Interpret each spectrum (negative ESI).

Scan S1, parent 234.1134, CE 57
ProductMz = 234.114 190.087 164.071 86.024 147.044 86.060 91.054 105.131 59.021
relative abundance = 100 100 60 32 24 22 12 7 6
label = [C13H16NO3- (precursor)] [C11H12NO2-] [C9H10NO2-] [C3H4NO2-] [C9H7O2-] [C4H8NO-] [C7H7-] - -
Composition C13H16NO3-; not identified further. Likely class: Carboxylic acids and derivatives. Estimated probability 1.00. Retention 35 s.

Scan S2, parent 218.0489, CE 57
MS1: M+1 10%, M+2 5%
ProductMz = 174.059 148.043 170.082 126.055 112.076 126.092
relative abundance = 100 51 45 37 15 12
label = [C7H12NO2S-] [C5H10NO2S-] [C8H12NO3-] [C6H8NO2-] [C6H10NO-] [C7H12NO-]
C8H12NO4S-; most likely C8H13NO4S as [M-H]-. No structure assigned. Likely class: Carboxylic acids and derivatives. Estimated probability 0.98. Retention 37 s.
Ranked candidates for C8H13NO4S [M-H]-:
  CSCCC(NC(=O)C(C)=O)C(=O)O (in silico), p=21%
  none of these, p=79%

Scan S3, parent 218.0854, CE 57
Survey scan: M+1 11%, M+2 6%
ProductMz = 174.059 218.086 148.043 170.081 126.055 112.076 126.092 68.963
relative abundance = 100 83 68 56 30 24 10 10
label = [C7H12NO2S-] [C9H16NO3S- (precursor)] [C5H10NO2S-] [C8H12NO3-] [C6H8NO2-] [C6H10NO-] [C7H12NO-] -
C9H16NO3S-; most likely C9H17NO3S as [M-H]-. No structure assigned. Estimated probability 0.98. Retention 37 s.
Ranked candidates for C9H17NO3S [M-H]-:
  Met-C4:0, CCCC(=O)NC(CCSC)C(=O)O, p=44%
  2-(2-methylpropanoylamino)-4-methylsulfanylbutanoic acid, CSCCC(NC(=O)C(C)C)C(=O)O (in silico), p=5%
  CSCCC(NC(C)CC=O)C(=O)O (in silico), p=4%
  none of these, p=47%

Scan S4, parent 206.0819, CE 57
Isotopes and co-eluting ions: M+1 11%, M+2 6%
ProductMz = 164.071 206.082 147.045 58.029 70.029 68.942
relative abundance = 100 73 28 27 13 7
label = [C9H10NO2-] [C11H12NO3- (precursor)] [C9H7O2-] [C2H4NO-] [C3H4NO-] -
Composition C11H12NO3-; not identified further. Estimated probability 1.00. Retention 37 s.

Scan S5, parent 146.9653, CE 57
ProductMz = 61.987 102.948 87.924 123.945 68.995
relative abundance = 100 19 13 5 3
Not annotated. Retention 38 s.

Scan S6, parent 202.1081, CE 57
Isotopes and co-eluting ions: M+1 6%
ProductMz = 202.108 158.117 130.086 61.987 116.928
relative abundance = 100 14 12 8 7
label = [C9H16NO4- (precursor)] [C8H16NO2-] [C6H12NO2-] - -
Composition C9H16NO4-; not identified further. Estimated probability 1.00. Retention 39 s.

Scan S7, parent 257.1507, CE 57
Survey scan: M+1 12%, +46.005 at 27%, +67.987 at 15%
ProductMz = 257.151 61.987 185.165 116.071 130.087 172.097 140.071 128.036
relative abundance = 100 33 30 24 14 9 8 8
label = [C12H21N2O4- (precursor)] - [C10H21N2O-] [C5H10NO2-] [C6H12NO2-] [C8H14NO3-] [C7H10NO2-] [C5H6NO3-]
Composition C12H21N2O4-; not identified further. Estimated probability 0.99. Retention 39 s.

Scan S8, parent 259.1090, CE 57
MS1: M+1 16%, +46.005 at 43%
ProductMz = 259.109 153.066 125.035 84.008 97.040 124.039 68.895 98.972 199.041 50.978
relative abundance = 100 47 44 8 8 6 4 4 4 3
label = [C14H15N2O3- (precursor)] [C7H9N2O2- (*C1N=C(O)C2CCCN2C1=O)] [C5H5N2O2-] [C3H2NO2-] [C4H5N2O-] [C6H6NO2-] - - - -
[M-H]- of cyclo(tyrosyl-prolyl) (C14H16N2O3); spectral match. O=C1C(Cc2ccc(O)cc2)N=C(O)C2CCCN12. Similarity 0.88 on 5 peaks. Retention 40 s.

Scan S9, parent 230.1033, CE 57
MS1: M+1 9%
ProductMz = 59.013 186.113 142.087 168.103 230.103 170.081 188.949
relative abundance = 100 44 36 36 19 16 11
label = [C2H3O2-] [C9H16NO3-] [C7H12NO2-] [C9H14NO2-] [C10H16NO5- (precursor)] [C8H12NO3-] -
Composition C10H16NO5-; not identified further. Estimated probability 1.00. Retention 40 s.

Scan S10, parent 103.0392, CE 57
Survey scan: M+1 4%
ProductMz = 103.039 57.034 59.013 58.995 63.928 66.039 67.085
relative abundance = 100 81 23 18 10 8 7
label = [C4H7O3- (precursor)] [C3H5O-] [C2H3O2-] - - - -
Composition C4H7O3-; not identified further. Estimated probability 0.99. Retention 40 s.

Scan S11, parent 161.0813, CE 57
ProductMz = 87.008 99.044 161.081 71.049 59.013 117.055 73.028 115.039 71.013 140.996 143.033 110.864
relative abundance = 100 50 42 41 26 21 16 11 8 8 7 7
label = [C3H3O3-] [C5H7O2-] [C7H13O4- (precursor)] [C4H7O-] [C2H3O2-] [C5H9O3-] [C3H5O2-] [C5H7O3-] [C3H3O2-] - - -
Composition C7H13O4-; not identified further. Estimated probability 0.97. Retention 41 s.

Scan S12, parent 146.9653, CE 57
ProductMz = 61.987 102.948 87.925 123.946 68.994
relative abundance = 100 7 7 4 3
No annotation. Retention 43 s.

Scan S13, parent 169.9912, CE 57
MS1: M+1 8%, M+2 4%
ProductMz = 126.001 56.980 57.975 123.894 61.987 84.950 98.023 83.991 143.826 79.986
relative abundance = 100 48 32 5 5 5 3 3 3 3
label = [C5H4NOS-] [C2HS-] [CNS-] - - - - - - -
C6H4NO3S-; most likely C6H5NO3S as [M-H]-. No structure assigned. Estimated probability 0.99. Retention 43 s.
Ranked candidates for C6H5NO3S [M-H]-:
  2-acetyl-1,3-thiazole-4-carboxylic acid, CC(=O)c1nc(C(=O)O)cs1, p=23%
  5-acetyl-1,3-thiazole-2-carboxylic acid, CC(=O)c1cnc(C(=O)O)s1, p=4%
  2-acetyl-1,3-thiazole-5-carboxylic acid, CC(=O)c1ncc(C(=O)O)s1, p=3%
  none of these, p=70%

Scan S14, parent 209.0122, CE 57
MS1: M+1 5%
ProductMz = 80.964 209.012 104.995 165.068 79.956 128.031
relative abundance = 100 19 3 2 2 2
label = [HO3S-] [C6H9O6S- (precursor)] - - - -
C6H9O6S-; most likely C6H10O6S as [M-H]-. No structure assigned. Estimated probability 0.99. Retention 45 s.
Ranked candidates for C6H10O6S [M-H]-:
  CCOC(=O)C(=O)CCS(=O)(=O)O (in silico), p=11%
  none of these, p=89%

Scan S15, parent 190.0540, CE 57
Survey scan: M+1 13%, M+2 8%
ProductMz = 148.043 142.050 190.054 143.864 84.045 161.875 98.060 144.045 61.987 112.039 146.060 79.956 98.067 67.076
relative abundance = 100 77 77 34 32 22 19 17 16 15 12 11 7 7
label = [C5H10NO2S-] [C6H8NO3-] [C7H12NO3S- (precursor)] - [C4H6NO-] - [C5H8NO-] - - [C5H6NO2-] - - - -
Composition C7H12NO3S-; not identified further. Estimated probability 1.00. Retention 46 s.

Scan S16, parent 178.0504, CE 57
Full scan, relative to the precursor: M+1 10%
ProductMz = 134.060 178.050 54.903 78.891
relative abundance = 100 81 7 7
label = [C8H8NO-] [C9H8NO3- (precursor)] - -
C9H8NO3-; most likely C9H9NO3 as [M-H]-. No structure assigned. Estimated probability 0.97. Retention 46 s.
Ranked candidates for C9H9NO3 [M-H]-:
  4-Acetamidobenzoic acid, CC(=O)Nc1ccc(C(=O)O)cc1, p=36%
  Hippuric acid, O=C(O)CNC(=O)c1ccccc1, p=5%
  none of these, p=59%

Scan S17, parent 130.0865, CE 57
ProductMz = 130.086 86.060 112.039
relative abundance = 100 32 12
label = [C6H12NO2- (precursor)] [C4H8NO-] -
C6H12NO2-; most likely C6H13NO2 as [M-H]-. No structure assigned. Estimated probability 0.94. Retention 46 s.
Ranked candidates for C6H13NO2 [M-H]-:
  Leucine, CC(C)CC(N)C(=O)O, p=6%
  Isoleucine, CCC(C)C(N)C(=O)O, p=4%
  none of these, p=90%

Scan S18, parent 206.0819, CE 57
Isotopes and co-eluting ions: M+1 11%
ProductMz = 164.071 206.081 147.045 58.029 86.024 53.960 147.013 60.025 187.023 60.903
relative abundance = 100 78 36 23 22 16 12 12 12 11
label = [C9H10NO2-] [C11H12NO3- (precursor)] [C9H7O2-] [C2H4NO-] [C3H4NO2-] - - - - -
Composition C11H12NO3-; not identified further. Estimated probability 1.00. Retention 46 s.

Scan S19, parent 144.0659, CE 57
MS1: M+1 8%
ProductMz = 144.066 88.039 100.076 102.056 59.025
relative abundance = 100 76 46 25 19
label = [C6H10NO3- (precursor)] [C3H6NO2-] [C5H10NO-] [C4H8NO2-] -
C6H10NO3-; most likely C6H11NO3 as [M-H]-. No structure assigned. Likely class: Carboxylic acids and derivatives. Estimated probability 0.98. Retention 47 s.
Ranked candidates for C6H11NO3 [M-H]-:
  N-Propionylalanine, CCC(=O)NC(C)C(=O)O, p=43%
  4-acetamidobutanoate, CC(=O)NCCCC(=O)O, p=3%
  none of these, p=54%

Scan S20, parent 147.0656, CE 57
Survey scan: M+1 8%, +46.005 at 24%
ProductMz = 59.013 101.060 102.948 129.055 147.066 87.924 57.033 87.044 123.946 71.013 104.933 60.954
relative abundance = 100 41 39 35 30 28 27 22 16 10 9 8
label = [C2H3O2-] [C5H9O2-] - [C6H9O3-] [C6H11O4- (precursor)] - [C3H5O-] [C4H7O2-] - [C3H3O2-] - -
Composition C6H11O4-; not identified further. Estimated probability 0.99. Retention 48 s.

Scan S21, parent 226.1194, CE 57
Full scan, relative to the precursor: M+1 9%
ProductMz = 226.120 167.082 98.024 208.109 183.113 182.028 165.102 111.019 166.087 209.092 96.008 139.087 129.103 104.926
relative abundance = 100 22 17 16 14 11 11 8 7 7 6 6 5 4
label = [C10H16N3O3- (precursor)] [C8H11N2O2-] [C4H4NO2-] [C10H14N3O2-] [C9H15N2O2-] - [C9H13N2O-] [C4H3N2O2-] [C9H12NO2-] [C10H13N2O3-] [C4H2NO2-] [C7H11N2O-] [C6H13N2O-] -
C10H16N3O3-; most likely C10H17N3O3 as [M-H]-. No structure assigned. Estimated probability 0.96. Retention 49 s.
Ranked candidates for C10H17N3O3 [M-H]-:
  CC(C)CC1NC(=O)C(CC(N)=O)NC1=O, p=44%
  Cordycedipeptide A, CCC(C)C1NC(=O)C(CC(N)=O)NC1=O, p=21%
  none of these, p=35%

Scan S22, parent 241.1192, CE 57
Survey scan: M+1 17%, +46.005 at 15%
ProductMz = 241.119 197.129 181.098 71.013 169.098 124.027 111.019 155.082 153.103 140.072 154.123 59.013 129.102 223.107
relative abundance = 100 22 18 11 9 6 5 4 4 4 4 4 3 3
label = [C11H17N2O4- (precursor)] [C10H17N2O2-] [C9H13N2O2-] [C3H3O2-] [C8H13N2O2-] - [C4H3N2O2-] [C7H11N2O2-] [C8H13N2O-] [C7H10NO2-] [C9H16NO-] [C2H3O2-] [C6H13N2O-] [C11H15N2O3-]
Composition C11H17N2O4-; not identified further. Estimated probability 1.00. Retention 49 s.

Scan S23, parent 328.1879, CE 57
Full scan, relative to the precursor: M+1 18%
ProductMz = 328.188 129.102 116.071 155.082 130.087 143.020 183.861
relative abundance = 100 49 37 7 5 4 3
label = [C15H26N3O5- (precursor)] [C6H13N2O-] [C5H10NO2-] [C7H11N2O2-] [C6H12NO2-] - -
Composition C15H26N3O5-; not identified further. Estimated probability 0.94. Retention 50 s.

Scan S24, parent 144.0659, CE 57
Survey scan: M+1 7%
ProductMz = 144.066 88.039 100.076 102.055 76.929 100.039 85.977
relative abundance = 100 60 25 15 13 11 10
label = [C6H10NO3- (precursor)] [C3H6NO2-] [C5H10NO-] [C4H8NO2-] - [C4H6NO2-] -
C6H10NO3-; most likely C6H11NO3 as [M-H]-. No structure assigned. Estimated probability 0.96. Retention 51 s.
Ranked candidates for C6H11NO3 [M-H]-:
  N-Propionylalanine, CCC(=O)NC(C)C(=O)O, p=43%
  4-acetamidobutanoate, CC(=O)NCCCC(=O)O, p=3%
  none of these, p=54%

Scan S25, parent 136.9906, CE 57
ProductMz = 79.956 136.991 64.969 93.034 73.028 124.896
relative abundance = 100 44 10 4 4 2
label = - [C3H5O4S- (precursor)] [HO2S-] - - -
C3H5O4S-; most likely C3H6O4S as [M-H]-. No structure assigned. Estimated probability 0.99. Retention 51 s.
Ranked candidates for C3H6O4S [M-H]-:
  2-oxopropane-1-sulfonic acid, CC(=O)CS(=O)(=O)O, p=12%
  oxiran-2-ylmethanesulfonic acid, O=S(=O)(O)CC1CO1, p=4%
  none of these, p=84%

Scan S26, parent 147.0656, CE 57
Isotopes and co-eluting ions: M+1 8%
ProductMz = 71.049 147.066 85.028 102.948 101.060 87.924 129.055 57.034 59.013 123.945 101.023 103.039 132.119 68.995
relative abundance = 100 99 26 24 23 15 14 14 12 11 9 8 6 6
label = [C4H7O-] [C6H11O4- (precursor)] [C4H5O2-] - [C5H9O2-] - [C6H9O3-] [C3H5O-] [C2H3O2-] - [C4H5O3-] [C4H7O3-] - -
Composition C6H11O4-; not identified further. Estimated probability 1.00. Retention 52 s.

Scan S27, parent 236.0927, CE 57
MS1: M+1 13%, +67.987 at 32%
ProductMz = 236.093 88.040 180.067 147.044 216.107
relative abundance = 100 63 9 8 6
label = [C12H14NO4- (precursor)] [C3H6NO2-] [C9H10NO3-] [C9H7O2-] -
C12H14NO4-; most likely C12H15NO4 as [M-H]-. No structure assigned. Estimated probability 0.99. Retention 53 s.

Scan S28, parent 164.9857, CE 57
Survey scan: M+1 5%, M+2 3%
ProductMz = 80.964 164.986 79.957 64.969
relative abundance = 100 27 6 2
label = [HO3S-] [C4H5O5S- (precursor)] - -
C4H5O5S-; most likely C4H6O5S as [M-H]-. No structure assigned. Estimated probability 0.99. Retention 54 s.
Ranked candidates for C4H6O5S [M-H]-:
  5-oxooxolane-3-sulfonic acid, O=C1CC(S(=O)(=O)O)CO1, p=20%
  5-oxooxolane-2-sulfonic acid, O=C1CCC(S(=O)(=O)O)O1, p=10%
  2-oxooxolane-3-sulfonic acid, O=C1OCCC1S(=O)(=O)O, p=4%
  none of these, p=66%

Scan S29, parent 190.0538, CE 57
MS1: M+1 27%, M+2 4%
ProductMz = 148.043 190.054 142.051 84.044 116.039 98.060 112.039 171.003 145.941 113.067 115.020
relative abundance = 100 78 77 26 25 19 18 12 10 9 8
label = [C5H10NO2S-] [C7H12NO3S- (precursor)] [C6H8NO3-] [C4H6NO-] - [C5H8NO-] [C5H6NO2-] - - - -
N-acetyl-dl-methionine, C7H13NO3S, [M-H]-, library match (level 2). SMILES CSCCC(N=C(C)O)C(=O)O. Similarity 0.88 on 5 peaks. Retention 54 s.

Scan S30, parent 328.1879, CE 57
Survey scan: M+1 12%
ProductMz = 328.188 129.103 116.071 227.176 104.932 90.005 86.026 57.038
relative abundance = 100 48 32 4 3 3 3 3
label = [C15H26N3O5- (precursor)] [C6H13N2O-] [C5H10NO2-] [C12H23N2O2-] - - [C3H4NO2-] -
Composition C15H26N3O5-; not identified further. Estimated probability 0.94. Retention 55 s.

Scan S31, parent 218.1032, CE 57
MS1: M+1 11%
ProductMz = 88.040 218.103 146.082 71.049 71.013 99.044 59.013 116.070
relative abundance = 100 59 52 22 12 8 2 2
label = [C3H6NO2-] [C9H16NO5- (precursor)] [C6H12NO3- (*NC(=O)C(O)C(C)(C)CO)] [C4H7O- (*C(C)(C)CO)] [C3H3O2-] [C5H7O2-] [C2H3O2- acetate or sugar cross-ring ion] [C5H10NO2-]
Level 2: pantothenic acid | C9H17NO5 | [M-H]- | CC(C)(CO)C(O)C(=O)NCCC(=O)O. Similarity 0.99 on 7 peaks. Retention 55 s.

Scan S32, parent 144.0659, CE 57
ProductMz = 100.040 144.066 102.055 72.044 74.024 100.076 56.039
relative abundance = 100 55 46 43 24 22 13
label = [C4H6NO2-] [C6H10NO3- (precursor)] [C4H8NO2-] [C3H6NO-] [C2H4NO2-] [C5H10NO-] -
C6H10NO3-; most likely C6H11NO3 as [M-H]-. No structure assigned. Estimated probability 0.98. Retention 56 s.

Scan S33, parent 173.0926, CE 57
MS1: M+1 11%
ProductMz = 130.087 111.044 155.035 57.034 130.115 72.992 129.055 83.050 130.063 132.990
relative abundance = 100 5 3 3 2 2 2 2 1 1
label = [C6H12NO2-] [C6H7O2-] - - - - - - - -
C7H13N2O3-; most likely C7H14N2O3 as [M-H]-. No structure assigned. Estimated probability 0.99. Retention 57 s.
Ranked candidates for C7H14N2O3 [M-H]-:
  CC(C)CC(NC(N)=O)C(=O)O, p=19%
  2-(carbamoylamino)-3-methylpentanoic acid, CCC(C)C(NC(N)=O)C(=O)O, p=15%
  none of these, p=66%

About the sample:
MS platform: Thermo Q Exactive HF hybrid Orbitrap
Study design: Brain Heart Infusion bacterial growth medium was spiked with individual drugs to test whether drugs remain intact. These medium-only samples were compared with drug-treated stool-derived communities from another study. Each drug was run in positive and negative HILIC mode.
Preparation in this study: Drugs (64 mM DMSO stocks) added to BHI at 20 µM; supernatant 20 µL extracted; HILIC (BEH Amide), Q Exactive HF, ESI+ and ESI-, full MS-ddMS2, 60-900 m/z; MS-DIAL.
Sample metadata: dose: 20 µM; treatment: Zacopridehydrochloridehydrate; run type: medium control; medium: Brain Heart Infusion; material: bacterial growth medium
Data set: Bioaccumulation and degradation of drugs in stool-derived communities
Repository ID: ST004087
